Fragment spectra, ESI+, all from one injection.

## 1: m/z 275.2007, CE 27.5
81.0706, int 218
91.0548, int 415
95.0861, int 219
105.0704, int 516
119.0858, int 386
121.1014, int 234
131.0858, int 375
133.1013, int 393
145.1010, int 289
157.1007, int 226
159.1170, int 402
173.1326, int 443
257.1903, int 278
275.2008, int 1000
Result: Composition C18H27O2+; not identified further. Estimated probability 1.00.
Peak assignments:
m/z 275.2008 precursor
m/z 257.1903 C18H25O+ loss of H2O
m/z 173.1326 C13H17+ loss of C5H10O2
m/z 159.1170 C12H15+ loss of C6H12O2
m/z 157.1007 C12H13+ loss of C6H14O2
m/z 145.1010 C11H13+ loss of C7H14O2
m/z 133.1013 C10H13+ loss of C8H14O2
m/z 131.0858 C10H11+ loss of C8H16O2
m/z 121.1014 C9H13+ loss of C9H14O2
m/z 119.0858 C9H11+ loss of C9H16O2
m/z 105.0704 C8H9+ loss of C10H18O2
m/z 95.0861 C7H11+ loss of C11H16O2
m/z 91.0548 C7H7+ loss of C11H20O2
m/z 81.0706 C6H9+ loss of C12H18O2

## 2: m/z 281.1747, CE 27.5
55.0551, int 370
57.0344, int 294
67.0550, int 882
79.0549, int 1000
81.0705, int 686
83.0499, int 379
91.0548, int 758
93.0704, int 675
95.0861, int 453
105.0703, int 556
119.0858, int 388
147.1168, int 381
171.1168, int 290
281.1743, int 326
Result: Composition C16H25O4+; not identified further. Estimated probability 1.00.
Peak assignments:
m/z 281.1743 precursor
m/z 171.1168 C13H15+ loss of C3H10O4
m/z 147.1168 C11H15+ loss of C5H10O4
m/z 119.0858 C9H11+ loss of C7H14O4
m/z 105.0703 C8H9+ loss of C8H16O4
m/z 95.0861 C7H11+ loss of C9H14O4
m/z 93.0704 C7H9+ loss of C9H16O4
m/z 91.0548 C7H7+ loss of C9H18O4
m/z 83.0499 C5H7O+ loss of C11H18O3
m/z 81.0705 C6H9+
m/z 79.0549 C6H7+
m/z 67.0550 C5H7+
m/z 57.0344 C3H5O+
m/z 55.0551 C4H7+

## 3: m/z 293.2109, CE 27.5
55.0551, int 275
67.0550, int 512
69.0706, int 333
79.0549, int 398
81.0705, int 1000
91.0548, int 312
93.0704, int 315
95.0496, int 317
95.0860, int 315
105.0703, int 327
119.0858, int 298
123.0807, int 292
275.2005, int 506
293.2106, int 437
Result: Composition C18H29O3+; not identified further. Class: Fatty Acyls. Estimated probability 1.00.
Peak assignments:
m/z 293.2106 precursor
m/z 275.2005 C18H27O2+ loss of H2O
m/z 123.0807 C8H11O+ loss of C10H18O2
m/z 119.0858 C9H11+ loss of C9H18O3
m/z 105.0703 C8H9+ loss of C10H20O3
m/z 95.0860 C7H11+ loss of C11H18O3
m/z 95.0496 C6H7O+ loss of C12H22O2
m/z 93.0704 C7H9+
m/z 91.0548 C7H7+
m/z 81.0705 C6H9+
m/z 79.0549 C6H7+
m/z 69.0706 C5H9+
m/z 67.0550 C5H7+
m/z 55.0551 C4H7+

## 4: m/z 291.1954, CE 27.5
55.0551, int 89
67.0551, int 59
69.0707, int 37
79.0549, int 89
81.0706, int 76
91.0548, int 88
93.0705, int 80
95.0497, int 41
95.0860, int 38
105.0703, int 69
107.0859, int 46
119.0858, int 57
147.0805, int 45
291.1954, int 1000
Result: Composition C18H27O3+; not identified further. Estimated probability 1.00.
Peak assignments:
m/z 291.1954 precursor
m/z 147.0805 C10H11O+ loss of C8H16O2
m/z 119.0858 C9H11+ loss of C9H16O3
m/z 107.0859 C8H11+ loss of C10H16O3
m/z 105.0703 C8H9+ loss of C10H18O3
m/z 95.0860 C7H11+ loss of C11H16O3
m/z 95.0497 C6H7O+ loss of C12H20O2
m/z 93.0705 C7H9+ loss of C11H18O3
m/z 91.0548 C7H7+
m/z 81.0706 C6H9+
m/z 79.0549 C6H7+
m/z 69.0707 C5H9+
m/z 67.0551 C5H7+
m/z 55.0551 C4H7+

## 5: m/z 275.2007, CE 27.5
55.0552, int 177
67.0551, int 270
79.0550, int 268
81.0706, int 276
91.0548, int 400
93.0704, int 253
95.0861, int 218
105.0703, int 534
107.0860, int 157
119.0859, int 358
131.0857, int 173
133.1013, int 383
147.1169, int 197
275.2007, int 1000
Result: Composition C18H27O2+; not identified further. Class: Fatty Acyls. Estimated probability 1.00.
Peak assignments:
m/z 275.2007 precursor
m/z 147.1169 C11H15+ loss of C7H12O2
m/z 133.1013 C10H13+ loss of C8H14O2
m/z 131.0857 C10H11+ loss of C8H16O2
m/z 119.0859 C9H11+ loss of C9H16O2
m/z 107.0860 C8H11+ loss of C10H16O2
m/z 105.0703 C8H9+ loss of C10H18O2
m/z 95.0861 C7H11+ loss of C11H16O2
m/z 93.0704 C7H9+ loss of C11H18O2
m/z 91.0548 C7H7+ loss of C11H20O2
m/z 81.0706 C6H9+ loss of C12H18O2
m/z 79.0550 C6H7+ loss of C12H20O2
m/z 67.0551 C5H7+
m/z 55.0552 C4H7+

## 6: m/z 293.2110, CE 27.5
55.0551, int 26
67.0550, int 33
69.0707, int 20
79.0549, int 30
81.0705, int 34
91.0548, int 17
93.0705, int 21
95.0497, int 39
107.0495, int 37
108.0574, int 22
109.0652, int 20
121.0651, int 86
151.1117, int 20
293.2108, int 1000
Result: Composition C18H29O3+; not identified further. Estimated probability 1.00.
Peak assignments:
m/z 293.2108 precursor
m/z 151.1117 C10H15O+ loss of C8H14O2
m/z 121.0651 C8H9O+ loss of C10H20O2
m/z 109.0652 C7H9O+ loss of C11H20O2
m/z 108.0574 C7H8O+•
m/z 107.0495 C7H7O+ loss of C11H22O2
m/z 95.0497 C6H7O+ loss of C12H22O2
m/z 93.0705 C7H9+
m/z 91.0548 C7H7+
m/z 81.0705 C6H9+
m/z 79.0549 C6H7+
m/z 69.0707 C5H9+
m/z 67.0550 C5H7+
m/z 55.0551 C4H7+

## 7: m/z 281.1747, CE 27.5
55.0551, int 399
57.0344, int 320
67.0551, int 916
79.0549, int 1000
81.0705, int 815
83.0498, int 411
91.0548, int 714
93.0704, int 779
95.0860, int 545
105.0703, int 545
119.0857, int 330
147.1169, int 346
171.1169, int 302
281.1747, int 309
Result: Composition C16H25O4+; not identified further. Estimated probability 1.00.
Peak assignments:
m/z 281.1747 precursor
m/z 171.1169 C13H15+ loss of C3H10O4
m/z 147.1169 C11H15+ loss of C5H10O4
m/z 119.0857 C9H11+ loss of C7H14O4
m/z 105.0703 C8H9+ loss of C8H16O4
m/z 95.0860 C7H11+ loss of C9H14O4
m/z 93.0704 C7H9+ loss of C9H16O4
m/z 91.0548 C7H7+ loss of C9H18O4
m/z 83.0498 C5H7O+ loss of C11H18O3
m/z 81.0705 C6H9+
m/z 79.0549 C6H7+
m/z 67.0551 C5H7+
m/z 57.0344 C3H5O+
m/z 55.0551 C4H7+

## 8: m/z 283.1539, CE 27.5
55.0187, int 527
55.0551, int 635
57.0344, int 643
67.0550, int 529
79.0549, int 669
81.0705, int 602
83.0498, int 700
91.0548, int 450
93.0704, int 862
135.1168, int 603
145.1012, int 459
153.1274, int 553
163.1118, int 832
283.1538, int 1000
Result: Ion C15H23O5+, likely [M+H]+ of C15H22O5; structure open. Estimated probability 0.81.
Peak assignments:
m/z 283.1538 precursor
m/z 163.1118 C11H15O+ loss of C4H8O4
m/z 153.1274 C10H17O+ loss of C5H6O4
m/z 145.1012 C11H13+ loss of C4H10O5
m/z 135.1168 C10H15+ loss of C5H8O5
m/z 93.0704 C7H9+ loss of C8H14O5
m/z 91.0548 C7H7+ loss of C8H16O5
m/z 83.0498 C5H7O+
m/z 81.0705 C6H9+
m/z 79.0549 C6H7+
m/z 67.0550 C5H7+
m/z 57.0344 C3H5O+
m/z 55.0551 C4H7+
m/z 55.0187 C3H3O+

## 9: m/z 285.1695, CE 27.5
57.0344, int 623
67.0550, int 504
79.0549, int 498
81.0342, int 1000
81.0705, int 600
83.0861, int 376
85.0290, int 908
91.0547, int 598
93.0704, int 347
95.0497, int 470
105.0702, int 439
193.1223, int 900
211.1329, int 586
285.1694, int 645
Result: Ion C15H25O5+, likely [M+H]+ of C15H24O5; structure open. Class: Fatty Acyls. Estimated probability 0.73.
Structure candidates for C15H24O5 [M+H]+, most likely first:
O=C(CCCCCCCc1ccco1)OCC(O)CO (in silico) 0.11
CCC=CCC1C(=O)CCC1CC(=O)OCC(O)CO 0.10
none of these 0.79
Peak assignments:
m/z 285.1694 precursor
m/z 211.1329 C12H19O3+ loss of C3H6O2
m/z 193.1223 C12H17O2+ loss of C3H8O3
m/z 105.0702 C8H9+ loss of C7H16O5
m/z 95.0497 C6H7O+ loss of C9H18O4
m/z 93.0704 C7H9+ loss of C8H16O5
m/z 91.0547 C7H7+ loss of C8H18O5
m/z 85.0290 C4H5O2+
m/z 83.0861 C6H11+
m/z 81.0705 C6H9+
m/z 81.0342 C5H5O+
m/z 79.0549 C6H7+
m/z 67.0550 C5H7+
m/z 57.0344 C3H5O+

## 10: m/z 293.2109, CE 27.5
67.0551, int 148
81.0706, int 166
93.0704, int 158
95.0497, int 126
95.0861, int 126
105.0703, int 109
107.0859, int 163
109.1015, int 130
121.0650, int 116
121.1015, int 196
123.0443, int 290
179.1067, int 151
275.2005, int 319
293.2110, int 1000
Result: Composition C18H29O3+; not identified further. Estimated probability 0.99.
Peak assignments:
m/z 293.2110 precursor
m/z 275.2005 C18H27O2+ loss of H2O
m/z 179.1067 C11H15O2+ loss of C7H14O
m/z 123.0443 C7H7O2+ loss of C11H22O
m/z 121.1015 C9H13+ loss of C9H16O3
m/z 121.0650 C8H9O+ loss of C10H20O2
m/z 109.1015 C8H13+ loss of C10H16O3
m/z 107.0859 C8H11+ loss of C10H18O3
m/z 105.0703 C8H9+ loss of C10H20O3
m/z 95.0861 C7H11+ loss of C11H18O3
m/z 95.0497 C6H7O+ loss of C12H22O2
m/z 93.0704 C7H9+
m/z 81.0706 C6H9+
m/z 67.0551 C5H7+

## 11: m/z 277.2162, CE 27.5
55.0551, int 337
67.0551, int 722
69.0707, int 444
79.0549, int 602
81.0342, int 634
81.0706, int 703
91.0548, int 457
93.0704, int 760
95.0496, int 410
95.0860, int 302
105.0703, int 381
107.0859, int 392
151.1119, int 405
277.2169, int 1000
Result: Composition C18H29O2+; not identified further. Estimated probability 1.00.
Peak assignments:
m/z 277.2169 precursor
m/z 151.1119 C10H15O+ loss of C8H14O
m/z 107.0859 C8H11+ loss of C10H18O2
m/z 105.0703 C8H9+ loss of C10H20O2
m/z 95.0860 C7H11+ loss of C11H18O2
m/z 95.0496 C6H7O+ loss of C12H22O
m/z 93.0704 C7H9+ loss of C11H20O2
m/z 91.0548 C7H7+ loss of C11H22O2
m/z 81.0706 C6H9+ loss of C12H20O2
m/z 81.0342 C5H5O+ loss of C13H24O
m/z 79.0549 C6H7+ loss of C12H22O2
m/z 69.0707 C5H9+
m/z 67.0551 C5H7+
m/z 55.0551 C4H7+

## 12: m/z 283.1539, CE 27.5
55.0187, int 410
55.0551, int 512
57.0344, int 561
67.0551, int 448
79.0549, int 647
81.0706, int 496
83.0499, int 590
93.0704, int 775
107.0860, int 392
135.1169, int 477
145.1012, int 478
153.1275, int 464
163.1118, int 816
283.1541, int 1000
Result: Ion C15H23O5+, likely [M+H]+ of C15H22O5; structure open. Estimated probability 0.81.
Peak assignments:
m/z 283.1541 precursor
m/z 163.1118 C11H15O+ loss of C4H8O4
m/z 153.1275 C10H17O+ loss of C5H6O4
m/z 145.1012 C11H13+ loss of C4H10O5
m/z 135.1169 C10H15+ loss of C5H8O5
m/z 107.0860 C8H11+ loss of C7H12O5
m/z 93.0704 C7H9+ loss of C8H14O5
m/z 83.0499 C5H7O+
m/z 81.0706 C6H9+
m/z 79.0549 C6H7+
m/z 67.0551 C5H7+
m/z 57.0344 C3H5O+
m/z 55.0551 C4H7+
m/z 55.0187 C3H3O+

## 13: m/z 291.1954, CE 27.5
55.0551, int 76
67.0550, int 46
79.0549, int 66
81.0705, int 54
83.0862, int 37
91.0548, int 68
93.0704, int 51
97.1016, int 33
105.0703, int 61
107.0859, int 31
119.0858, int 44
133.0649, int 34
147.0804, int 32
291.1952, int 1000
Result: Composition C18H27O3+; not identified further. Estimated probability 1.00.
Peak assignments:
m/z 291.1952 precursor
m/z 147.0804 C10H11O+ loss of C8H16O2
m/z 133.0649 C9H9O+ loss of C9H18O2
m/z 119.0858 C9H11+ loss of C9H16O3
m/z 107.0859 C8H11+ loss of C10H16O3
m/z 105.0703 C8H9+ loss of C10H18O3
m/z 97.1016 C7H13+ loss of C11H14O3
m/z 93.0704 C7H9+ loss of C11H18O3
m/z 91.0548 C7H7+
m/z 83.0862 C6H11+
m/z 81.0705 C6H9+
m/z 79.0549 C6H7+
m/z 67.0550 C5H7+
m/z 55.0551 C4H7+

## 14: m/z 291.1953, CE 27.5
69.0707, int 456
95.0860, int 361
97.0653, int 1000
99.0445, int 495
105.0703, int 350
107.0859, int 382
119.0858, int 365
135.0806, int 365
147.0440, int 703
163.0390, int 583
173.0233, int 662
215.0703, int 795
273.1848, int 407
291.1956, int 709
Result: Composition C18H27O3+; not identified further. Estimated probability 0.99.
Peak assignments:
m/z 291.1956 precursor
m/z 273.1848 C18H25O2+ loss of H2O
m/z 163.0390 C9H7O3+ loss of C9H20
m/z 147.0440 C9H7O2+ loss of C9H20O
m/z 135.0806 C9H11O+ loss of C9H16O2
m/z 119.0858 C9H11+ loss of C9H16O3
m/z 107.0859 C8H11+ loss of C10H16O3
m/z 105.0703 C8H9+ loss of C10H18O3
m/z 99.0445 C5H7O2+ loss of C13H20O
m/z 97.0653 C6H9O+ loss of C12H18O2
m/z 95.0860 C7H11+ loss of C11H16O3
m/z 69.0707 C5H9+

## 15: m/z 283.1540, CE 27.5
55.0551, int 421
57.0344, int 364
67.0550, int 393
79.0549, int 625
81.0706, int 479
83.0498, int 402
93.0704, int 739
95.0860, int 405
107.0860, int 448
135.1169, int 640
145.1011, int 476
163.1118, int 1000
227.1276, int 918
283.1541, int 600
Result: Ion C15H23O5+, likely [M+H]+ of C15H22O5; structure open. Estimated probability 0.81.
Peak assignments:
m/z 283.1541 precursor
m/z 227.1276 C12H19O4+ loss of C3H4O
m/z 163.1118 C11H15O+ loss of C4H8O4
m/z 145.1011 C11H13+ loss of C4H10O5
m/z 135.1169 C10H15+ loss of C5H8O5
m/z 107.0860 C8H11+ loss of C7H12O5
m/z 95.0860 C7H11+ loss of C8H12O5
m/z 93.0704 C7H9+ loss of C8H14O5
m/z 83.0498 C5H7O+
m/z 81.0706 C6H9+
m/z 79.0549 C6H7+
m/z 67.0550 C5H7+
m/z 57.0344 C3H5O+
m/z 55.0551 C4H7+

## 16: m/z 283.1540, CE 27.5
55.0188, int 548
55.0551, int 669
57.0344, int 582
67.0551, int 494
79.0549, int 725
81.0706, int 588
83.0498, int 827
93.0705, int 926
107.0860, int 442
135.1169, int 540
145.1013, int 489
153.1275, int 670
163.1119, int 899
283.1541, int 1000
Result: Ion C15H23O5+, likely [M+H]+ of C15H22O5; structure open. Estimated probability 0.81.
Peak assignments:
m/z 283.1541 precursor
m/z 163.1119 C11H15O+ loss of C4H8O4
m/z 153.1275 C10H17O+ loss of C5H6O4
m/z 145.1013 C11H13+ loss of C4H10O5
m/z 135.1169 C10H15+ loss of C5H8O5
m/z 107.0860 C8H11+ loss of C7H12O5
m/z 93.0705 C7H9+ loss of C8H14O5
m/z 83.0498 C5H7O+
m/z 81.0706 C6H9+
m/z 79.0549 C6H7+
m/z 67.0551 C5H7+
m/z 57.0344 C3H5O+
m/z 55.0551 C4H7+
m/z 55.0188 C3H3O+

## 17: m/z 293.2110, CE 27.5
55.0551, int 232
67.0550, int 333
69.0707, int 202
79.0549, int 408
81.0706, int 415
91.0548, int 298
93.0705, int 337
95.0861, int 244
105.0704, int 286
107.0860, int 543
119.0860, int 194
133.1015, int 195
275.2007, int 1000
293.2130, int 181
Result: Composition C18H29O3+; not identified further. Class: Fatty Acyls. Estimated probability 1.00.
Peak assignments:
m/z 293.2130 precursor
m/z 275.2007 C18H27O2+ loss of H2O
m/z 133.1015 C10H13+ loss of C8H16O3
m/z 119.0860 C9H11+ loss of C9H18O3
m/z 107.0860 C8H11+ loss of C10H18O3
m/z 105.0704 C8H9+ loss of C10H20O3
m/z 95.0861 C7H11+ loss of C11H18O3
m/z 93.0705 C7H9+
m/z 91.0548 C7H7+
m/z 81.0706 C6H9+
m/z 79.0549 C6H7+
m/z 69.0707 C5H9+
m/z 67.0550 C5H7+
m/z 55.0551 C4H7+

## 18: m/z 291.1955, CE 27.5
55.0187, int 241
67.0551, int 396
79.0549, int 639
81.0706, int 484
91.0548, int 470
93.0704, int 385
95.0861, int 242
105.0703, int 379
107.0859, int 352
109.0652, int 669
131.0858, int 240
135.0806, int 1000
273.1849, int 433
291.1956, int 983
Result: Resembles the [M+H-H2O]+ spectrum of FA 18:3;O2 (m/z 293.2111); the precursor differs by -H2. (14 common, 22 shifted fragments) That gives C18H27O3+. Treat the relationship as a lead only.
Peak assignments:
m/z 291.1956 precursor
m/z 273.1849 C18H25O2+ loss of H2O
m/z 135.0806 C9H11O+ loss of C9H16O2
m/z 131.0858 C10H11+ loss of C8H16O3
m/z 109.0652 C7H9O+ loss of C11H18O2
m/z 107.0859 C8H11+ loss of C10H16O3
m/z 105.0703 C8H9+ loss of C10H18O3
m/z 95.0861 C7H11+ loss of C11H16O3
m/z 93.0704 C7H9+ loss of C11H18O3
m/z 91.0548 C7H7+
m/z 81.0706 C6H9+
m/z 79.0549 C6H7+
m/z 67.0551 C5H7+
m/z 55.0187 C3H3O+

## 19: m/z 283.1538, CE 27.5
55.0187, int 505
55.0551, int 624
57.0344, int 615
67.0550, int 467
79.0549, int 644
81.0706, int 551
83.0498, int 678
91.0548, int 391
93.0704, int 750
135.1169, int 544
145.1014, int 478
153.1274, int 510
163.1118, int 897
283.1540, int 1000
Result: Ion C15H23O5+, likely [M+H]+ of C15H22O5; structure open. Estimated probability 0.81.
Peak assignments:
m/z 283.1540 precursor
m/z 163.1118 C11H15O+ loss of C4H8O4
m/z 153.1274 C10H17O+ loss of C5H6O4
m/z 145.1014 C11H13+ loss of C4H10O5
m/z 135.1169 C10H15+ loss of C5H8O5
m/z 93.0704 C7H9+ loss of C8H14O5
m/z 91.0548 C7H7+ loss of C8H16O5
m/z 83.0498 C5H7O+
m/z 81.0706 C6H9+
m/z 79.0549 C6H7+
m/z 67.0550 C5H7+
m/z 57.0344 C3H5O+
m/z 55.0551 C4H7+
m/z 55.0187 C3H3O+

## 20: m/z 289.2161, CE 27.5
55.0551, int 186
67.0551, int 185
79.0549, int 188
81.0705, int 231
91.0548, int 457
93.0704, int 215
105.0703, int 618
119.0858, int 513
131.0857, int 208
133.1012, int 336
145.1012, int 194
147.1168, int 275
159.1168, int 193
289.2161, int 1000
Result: Composition C19H29O2+; not identified further. Estimated probability 1.00.
Peak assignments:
m/z 289.2161 precursor
m/z 159.1168 C12H15+ loss of C7H14O2
m/z 147.1168 C11H15+ loss of C8H14O2
m/z 145.1012 C11H13+ loss of C8H16O2
m/z 133.1012 C10H13+ loss of C9H16O2
m/z 131.0857 C10H11+ loss of C9H18O2
m/z 119.0858 C9H11+ loss of C10H18O2
m/z 105.0703 C8H9+ loss of C11H20O2
m/z 93.0704 C7H9+ loss of C12H20O2
m/z 91.0548 C7H7+ loss of C12H22O2
m/z 81.0705 C6H9+
m/z 79.0549 C6H7+
m/z 67.0551 C5H7+
m/z 55.0551 C4H7+

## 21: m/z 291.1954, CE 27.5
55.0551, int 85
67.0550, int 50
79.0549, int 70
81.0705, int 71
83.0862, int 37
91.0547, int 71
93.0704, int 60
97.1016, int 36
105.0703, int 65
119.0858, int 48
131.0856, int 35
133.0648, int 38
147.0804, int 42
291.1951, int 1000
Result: Composition C18H27O3+; not identified further. Estimated probability 1.00.
Peak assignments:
m/z 291.1951 precursor
m/z 147.0804 C10H11O+ loss of C8H16O2
m/z 133.0648 C9H9O+ loss of C9H18O2
m/z 131.0856 C10H11+ loss of C8H16O3
m/z 119.0858 C9H11+ loss of C9H16O3
m/z 105.0703 C8H9+ loss of C10H18O3
m/z 97.1016 C7H13+ loss of C11H14O3
m/z 93.0704 C7H9+ loss of C11H18O3
m/z 91.0547 C7H7+
m/z 83.0862 C6H11+
m/z 81.0705 C6H9+
m/z 79.0549 C6H7+
m/z 67.0550 C5H7+
m/z 55.0551 C4H7+

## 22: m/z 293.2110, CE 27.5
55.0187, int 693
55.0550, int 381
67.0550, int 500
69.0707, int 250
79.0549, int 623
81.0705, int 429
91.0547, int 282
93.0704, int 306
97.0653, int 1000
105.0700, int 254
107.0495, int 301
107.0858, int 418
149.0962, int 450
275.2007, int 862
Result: Composition C18H29O3+; not identified further. Estimated probability 1.00.
Peak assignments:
m/z 275.2007 C18H27O2+ loss of H2O
m/z 149.0962 C10H13O+ loss of C8H16O2
m/z 107.0858 C8H11+ loss of C10H18O3
m/z 107.0495 C7H7O+ loss of C11H22O2
m/z 105.0700 C8H9+ loss of C10H20O3
m/z 97.0653 C6H9O+ loss of C12H20O2
m/z 93.0704 C7H9+
m/z 91.0547 C7H7+
m/z 81.0705 C6H9+
m/z 79.0549 C6H7+
m/z 69.0707 C5H9+
m/z 67.0550 C5H7+
m/z 55.0550 C4H7+
m/z 55.0187 C3H3O+

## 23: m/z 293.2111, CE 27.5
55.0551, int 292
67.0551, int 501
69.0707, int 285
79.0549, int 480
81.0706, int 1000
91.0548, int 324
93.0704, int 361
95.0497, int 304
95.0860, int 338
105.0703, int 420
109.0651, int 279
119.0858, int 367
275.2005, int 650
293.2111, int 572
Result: Composition C18H29O3+; not identified further. Class: Fatty Acyls. Estimated probability 1.00.
Peak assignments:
m/z 293.2111 precursor
m/z 275.2005 C18H27O2+ loss of H2O
m/z 119.0858 C9H11+ loss of C9H18O3
m/z 109.0651 C7H9O+ loss of C11H20O2
m/z 105.0703 C8H9+ loss of C10H20O3
m/z 95.0860 C7H11+ loss of C11H18O3
m/z 95.0497 C6H7O+ loss of C12H22O2
m/z 93.0704 C7H9+
m/z 91.0548 C7H7+
m/z 81.0706 C6H9+
m/z 79.0549 C6H7+
m/z 69.0707 C5H9+
m/z 67.0551 C5H7+
m/z 55.0551 C4H7+

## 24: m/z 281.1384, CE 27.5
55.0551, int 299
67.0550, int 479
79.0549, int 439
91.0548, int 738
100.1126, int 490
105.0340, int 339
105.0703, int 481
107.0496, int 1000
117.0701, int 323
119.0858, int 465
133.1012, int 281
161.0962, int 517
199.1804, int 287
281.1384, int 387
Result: Composition C15H21O5+; not identified further. Estimated probability 1.00.
Peak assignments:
m/z 281.1384 precursor
m/z 161.0962 C11H13O+ loss of C4H8O4
m/z 133.1012 C10H13+ loss of C5H8O5
m/z 119.0858 C9H11+ loss of C6H10O5
m/z 117.0701 C9H9+ loss of C6H12O5
m/z 107.0496 C7H7O+ loss of C8H14O4
m/z 105.0703 C8H9+ loss of C7H12O5
m/z 105.0340 C7H5O+ loss of C8H16O4
m/z 91.0548 C7H7+ loss of C8H14O5
m/z 79.0549 C6H7+
m/z 67.0550 C5H7+
m/z 55.0551 C4H7+

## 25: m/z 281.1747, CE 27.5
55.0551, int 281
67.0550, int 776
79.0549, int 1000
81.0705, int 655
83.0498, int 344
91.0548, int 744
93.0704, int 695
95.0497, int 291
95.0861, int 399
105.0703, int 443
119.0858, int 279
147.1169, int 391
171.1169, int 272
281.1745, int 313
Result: Composition C16H25O4+; not identified further. Estimated probability 1.00.
Peak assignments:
m/z 281.1745 precursor
m/z 171.1169 C13H15+ loss of C3H10O4
m/z 147.1169 C11H15+ loss of C5H10O4
m/z 119.0858 C9H11+ loss of C7H14O4
m/z 105.0703 C8H9+ loss of C8H16O4
m/z 95.0861 C7H11+ loss of C9H14O4
m/z 95.0497 C6H7O+ loss of C10H18O3
m/z 93.0704 C7H9+ loss of C9H16O4
m/z 91.0548 C7H7+ loss of C9H18O4
m/z 83.0498 C5H7O+ loss of C11H18O3
m/z 81.0705 C6H9+
m/z 79.0549 C6H7+
m/z 67.0550 C5H7+
m/z 55.0551 C4H7+

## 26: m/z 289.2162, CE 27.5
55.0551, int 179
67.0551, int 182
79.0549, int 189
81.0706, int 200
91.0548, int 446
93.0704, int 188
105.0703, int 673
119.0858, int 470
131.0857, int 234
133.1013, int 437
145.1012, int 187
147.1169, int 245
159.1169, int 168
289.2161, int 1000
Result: Composition C19H29O2+; not identified further. Estimated probability 1.00.
Peak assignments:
m/z 289.2161 precursor
m/z 159.1169 C12H15+ loss of C7H14O2
m/z 147.1169 C11H15+ loss of C8H14O2
m/z 145.1012 C11H13+ loss of C8H16O2
m/z 133.1013 C10H13+ loss of C9H16O2
m/z 131.0857 C10H11+ loss of C9H18O2
m/z 119.0858 C9H11+ loss of C10H18O2
m/z 105.0703 C8H9+ loss of C11H20O2
m/z 93.0704 C7H9+ loss of C12H20O2
m/z 91.0548 C7H7+ loss of C12H22O2
m/z 81.0706 C6H9+
m/z 79.0549 C6H7+
m/z 67.0551 C5H7+
m/z 55.0551 C4H7+

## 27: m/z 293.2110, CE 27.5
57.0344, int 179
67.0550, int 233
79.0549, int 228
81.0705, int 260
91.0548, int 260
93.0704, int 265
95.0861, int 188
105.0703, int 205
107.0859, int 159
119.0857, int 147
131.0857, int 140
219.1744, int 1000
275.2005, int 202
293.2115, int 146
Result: Composition C18H29O3+; not identified further. Estimated probability 1.00.
Peak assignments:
m/z 293.2115 precursor
m/z 275.2005 C18H27O2+ loss of H2O
m/z 219.1744 C15H23O+ loss of C3H6O2
m/z 131.0857 C10H11+ loss of C8H18O3
m/z 119.0857 C9H11+ loss of C9H18O3
m/z 107.0859 C8H11+ loss of C10H18O3
m/z 105.0703 C8H9+ loss of C10H20O3
m/z 95.0861 C7H11+ loss of C11H18O3
m/z 93.0704 C7H9+
m/z 91.0548 C7H7+
m/z 81.0705 C6H9+
m/z 79.0549 C6H7+
m/z 67.0550 C5H7+
m/z 57.0344 C3H5O+

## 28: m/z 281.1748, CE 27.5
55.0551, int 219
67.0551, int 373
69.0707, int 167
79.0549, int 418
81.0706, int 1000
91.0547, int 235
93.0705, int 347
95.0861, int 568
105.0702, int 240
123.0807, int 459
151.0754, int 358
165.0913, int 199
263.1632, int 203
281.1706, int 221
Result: Composition C16H25O4+; not identified further. Estimated probability 1.00.
Peak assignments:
m/z 165.0913 C10H13O2+ loss of C6H12O2
m/z 151.0754 C9H11O2+ loss of C7H14O2
m/z 123.0807 C8H11O+ loss of C8H14O3
m/z 105.0702 C8H9+ loss of C8H16O4
m/z 95.0861 C7H11+ loss of C9H14O4
m/z 93.0705 C7H9+ loss of C9H16O4
m/z 91.0547 C7H7+ loss of C9H18O4
m/z 81.0706 C6H9+
m/z 79.0549 C6H7+
m/z 69.0707 C5H9+
m/z 67.0551 C5H7+
m/z 55.0551 C4H7+

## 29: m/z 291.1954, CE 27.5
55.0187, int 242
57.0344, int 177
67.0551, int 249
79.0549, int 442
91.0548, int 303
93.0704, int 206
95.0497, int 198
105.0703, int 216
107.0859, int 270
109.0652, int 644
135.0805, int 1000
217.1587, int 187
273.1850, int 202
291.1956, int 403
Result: Composition C18H27O3+; not identified further. Estimated probability 1.00.
Peak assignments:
m/z 291.1956 precursor
m/z 273.1850 C18H25O2+ loss of H2O
m/z 217.1587 C15H21O+ loss of C3H6O2
m/z 135.0805 C9H11O+ loss of C9H16O2
m/z 109.0652 C7H9O+ loss of C11H18O2
m/z 107.0859 C8H11+ loss of C10H16O3
m/z 105.0703 C8H9+ loss of C10H18O3
m/z 95.0497 C6H7O+ loss of C12H20O2
m/z 93.0704 C7H9+ loss of C11H18O3
m/z 91.0548 C7H7+
m/z 79.0549 C6H7+
m/z 67.0551 C5H7+
m/z 57.0344 C3H5O+
m/z 55.0187 C3H3O+

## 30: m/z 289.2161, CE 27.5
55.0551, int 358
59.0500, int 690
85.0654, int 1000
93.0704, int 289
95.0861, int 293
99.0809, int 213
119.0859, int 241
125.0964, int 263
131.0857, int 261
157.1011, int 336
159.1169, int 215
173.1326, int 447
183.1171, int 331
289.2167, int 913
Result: Composition C19H29O2+; not identified further. Estimated probability 1.00.
Peak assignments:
m/z 289.2167 precursor
m/z 173.1326 C13H17+ loss of C6H12O2
m/z 159.1169 C12H15+ loss of C7H14O2
m/z 157.1011 C12H13+ loss of C7H16O2
m/z 131.0857 C10H11+ loss of C9H18O2
m/z 125.0964 C8H13O+ loss of C11H16O
m/z 119.0859 C9H11+ loss of C10H18O2
m/z 99.0809 C6H11O+ loss of C13H18O
m/z 95.0861 C7H11+ loss of C12H18O2
m/z 93.0704 C7H9+ loss of C12H20O2
m/z 85.0654 C5H9O+
m/z 59.0500 C3H7O+
m/z 55.0551 C4H7+

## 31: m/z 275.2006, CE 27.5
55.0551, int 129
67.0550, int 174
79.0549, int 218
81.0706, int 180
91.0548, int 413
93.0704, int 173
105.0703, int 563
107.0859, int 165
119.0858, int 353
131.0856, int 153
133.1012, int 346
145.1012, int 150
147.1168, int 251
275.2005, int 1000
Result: Composition C18H27O2+; not identified further. Class: Fatty Acyls. Estimated probability 1.00.
Peak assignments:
m/z 275.2005 precursor
m/z 147.1168 C11H15+ loss of C7H12O2
m/z 145.1012 C11H13+ loss of C7H14O2
m/z 133.1012 C10H13+ loss of C8H14O2
m/z 131.0856 C10H11+ loss of C8H16O2
m/z 119.0858 C9H11+ loss of C9H16O2
m/z 107.0859 C8H11+ loss of C10H16O2
m/z 105.0703 C8H9+ loss of C10H18O2
m/z 93.0704 C7H9+ loss of C11H18O2
m/z 91.0548 C7H7+ loss of C11H20O2
m/z 81.0706 C6H9+ loss of C12H18O2
m/z 79.0549 C6H7+ loss of C12H20O2
m/z 67.0550 C5H7+
m/z 55.0551 C4H7+

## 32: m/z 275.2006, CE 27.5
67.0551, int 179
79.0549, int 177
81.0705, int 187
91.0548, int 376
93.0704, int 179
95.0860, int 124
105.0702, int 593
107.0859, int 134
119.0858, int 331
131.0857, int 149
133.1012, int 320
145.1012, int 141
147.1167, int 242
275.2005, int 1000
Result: Composition C18H27O2+; not identified further. Estimated probability 1.00.
Peak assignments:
m/z 275.2005 precursor
m/z 147.1167 C11H15+ loss of C7H12O2
m/z 145.1012 C11H13+ loss of C7H14O2
m/z 133.1012 C10H13+ loss of C8H14O2
m/z 131.0857 C10H11+ loss of C8H16O2
m/z 119.0858 C9H11+ loss of C9H16O2
m/z 107.0859 C8H11+ loss of C10H16O2
m/z 105.0702 C8H9+ loss of C10H18O2
m/z 95.0860 C7H11+ loss of C11H16O2
m/z 93.0704 C7H9+ loss of C11H18O2
m/z 91.0548 C7H7+ loss of C11H20O2
m/z 81.0705 C6H9+ loss of C12H18O2
m/z 79.0549 C6H7+ loss of C12H20O2
m/z 67.0551 C5H7+

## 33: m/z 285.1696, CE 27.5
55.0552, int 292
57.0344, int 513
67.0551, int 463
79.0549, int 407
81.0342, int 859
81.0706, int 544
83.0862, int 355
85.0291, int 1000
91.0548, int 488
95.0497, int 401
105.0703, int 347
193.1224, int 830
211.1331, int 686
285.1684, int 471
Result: Ion C15H25O5+, likely [M+H]+ of C15H24O5; structure open. Class: Fatty Acyls. Estimated probability 0.73.
Structure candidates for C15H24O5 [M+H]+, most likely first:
O=C(CCCCCCCc1ccco1)OCC(O)CO (in silico) 0.11
CCC=CCC1C(=O)CCC1CC(=O)OCC(O)CO 0.10
none of these 0.79
Peak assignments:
m/z 285.1684 precursor
m/z 211.1331 C12H19O3+ loss of C3H6O2
m/z 193.1224 C12H17O2+ loss of C3H8O3
m/z 105.0703 C8H9+ loss of C7H16O5
m/z 95.0497 C6H7O+ loss of C9H18O4
m/z 91.0548 C7H7+ loss of C8H18O5
m/z 85.0291 C4H5O2+
m/z 83.0862 C6H11+
m/z 81.0706 C6H9+
m/z 81.0342 C5H5O+
m/z 79.0549 C6H7+
m/z 67.0551 C5H7+
m/z 57.0344 C3H5O+
m/z 55.0552 C4H7+

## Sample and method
Source given for the study: Lygodium japonicum
MS platform: Q Exactive
Title: Reference metabolome of Lygodium japonicum, several tissues, redundant spectra removed
